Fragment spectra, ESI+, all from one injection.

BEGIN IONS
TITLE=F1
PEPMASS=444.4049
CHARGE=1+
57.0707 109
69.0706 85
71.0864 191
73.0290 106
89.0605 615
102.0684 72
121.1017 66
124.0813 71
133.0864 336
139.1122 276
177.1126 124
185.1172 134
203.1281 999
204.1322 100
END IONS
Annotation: Likely formula C26H50O4 ([M+NH4]+, ion C26H54NO4+). Class: Fatty Acyls. tR 1917 s. Energy setting: 30.
Annotated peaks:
- 57.0707 C4H9+
- 69.0706 C5H9+
- 71.0864 C5H11+
- 73.0290 C3H5O2+
- 121.1017 C9H13+
- 139.1122 C9H15O+
- 185.1172 C10H17O3+
- 203.1281 C10H19O4+
Possible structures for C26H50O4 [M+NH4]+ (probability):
- Dioctyl sebacate, CCCCCCCCOC(=O)CCCCCCCCC(=O)OCCCCCCCC, p=0.25
- bis (2ethylhexyl) sebacate, CCCCC(CC)COC(=O)CCCCCCCCC(=O)OCC(CC)CCCC, p=0.11
- bis(6-methylheptyl) decanedioate, CC(C)CCCCCOC(=O)CCCCCCCCC(=O)OCCCCCC(C)C, p=0.07
- not listed, p=0.57

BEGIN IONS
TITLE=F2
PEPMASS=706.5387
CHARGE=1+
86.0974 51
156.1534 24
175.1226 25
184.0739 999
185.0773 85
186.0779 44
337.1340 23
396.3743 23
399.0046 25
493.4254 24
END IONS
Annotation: Lipid: PC 30:0 (C38H76NO8P, [M+H]+). tR 1915 s. Energy setting: 30.
Annotated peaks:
- 86.0974 C5H12N+
- 184.0739 C5H15NO4P+

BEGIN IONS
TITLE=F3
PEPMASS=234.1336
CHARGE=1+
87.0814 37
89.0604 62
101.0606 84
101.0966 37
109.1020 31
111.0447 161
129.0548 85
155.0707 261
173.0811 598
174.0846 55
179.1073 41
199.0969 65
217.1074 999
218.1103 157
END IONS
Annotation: Ion formula C10H20NO5+; adduct and structure open. tR 1911 s. Energy setting: 30.
Annotated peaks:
- 89.0604 C4H9O2+ loss of C6H11NO3
- 101.0606 C5H9O2+ loss of C5H11NO3
- 111.0447 C6H7O2+ loss of C4H13NO3
- 129.0548 C6H9O3+ loss of C4H11NO2
- 155.0707 C8H11O3+ loss of C2H9NO2
- 173.0811 C8H13O4+ loss of C2H7NO
- 199.0969 C10H15O4+ loss of H2O + NH3
- 217.1074 C10H17O5+ loss of NH3

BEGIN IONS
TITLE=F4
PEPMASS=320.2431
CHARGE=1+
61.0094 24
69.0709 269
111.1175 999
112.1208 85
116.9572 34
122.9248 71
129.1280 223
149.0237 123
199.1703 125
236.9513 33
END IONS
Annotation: Likely formula C16H30O5 ([M+NH4]+, ion C16H34NO5+). tR 1909 s. Energy setting: 30.
Annotated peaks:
- 69.0709 C5H9+
- 111.1175 C8H15+
- 129.1280 C8H17O+ loss of C8H17NO4
- 199.1703 C12H23O2+ loss of C4H11NO3

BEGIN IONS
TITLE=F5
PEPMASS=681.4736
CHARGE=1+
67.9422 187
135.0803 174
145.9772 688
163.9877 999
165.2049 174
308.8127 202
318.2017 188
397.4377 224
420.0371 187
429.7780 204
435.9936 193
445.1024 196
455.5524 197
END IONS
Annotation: No confident match or formula. tR 1902 s. Energy setting: 30.

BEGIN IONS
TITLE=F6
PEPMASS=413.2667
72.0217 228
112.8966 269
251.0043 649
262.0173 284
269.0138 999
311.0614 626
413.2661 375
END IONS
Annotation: No annotation. tR 1928 s. Energy setting: 30.

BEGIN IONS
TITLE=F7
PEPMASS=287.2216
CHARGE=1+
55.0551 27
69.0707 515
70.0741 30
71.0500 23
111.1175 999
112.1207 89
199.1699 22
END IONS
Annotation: [M+H]+ of 2,2,4-Trimethyl-1,3-pentadienol diisobutyrate (C16H30O4); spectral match. CC(C)C(=O)OCC(C)(C)C(OC(=O)C(C)C)C(C)C. Compound class: Carboxylic acids and derivatives. tR 1911 s. Energy setting: 30.
Annotated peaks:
- 55.0551 C4H7+
- 69.0707 C5H9+
- 71.0500 C4H7O+
- 111.1175 C8H15+ loss of C8H16O4

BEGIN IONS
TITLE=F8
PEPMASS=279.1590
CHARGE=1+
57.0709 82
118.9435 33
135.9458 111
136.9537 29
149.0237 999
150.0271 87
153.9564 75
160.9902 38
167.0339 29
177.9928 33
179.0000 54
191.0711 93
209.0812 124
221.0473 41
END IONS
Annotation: Likely formula C16H22O4 ([M+H]+, ion C16H23O4+). Class: Benzene and substituted derivatives. tR 1915 s. Energy setting: 30.
Annotated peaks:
- 57.0709 C4H9+
- 149.0237 C8H5O3+ loss of C8H18O
- 191.0711 C11H11O3+ loss of C5H12O
- 209.0812 C11H13O4+ loss of C5H10
Possible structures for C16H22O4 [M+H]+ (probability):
- Dibutyl phthalate, CCCCOC(=O)c1ccccc1C(=O)OCCCC, p=0.30
- Diisobutyl phthalate, CC(C)COC(=O)c1ccccc1C(=O)OCC(C)C, p=0.09
- not listed, p=0.61

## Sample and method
Source given for the study: Reticulitermes speratus
MS platform: Q Exactive
This injection: organism: Reticulitermes speratus; tissue: Worker midgut content; isolate: WMC_MT548
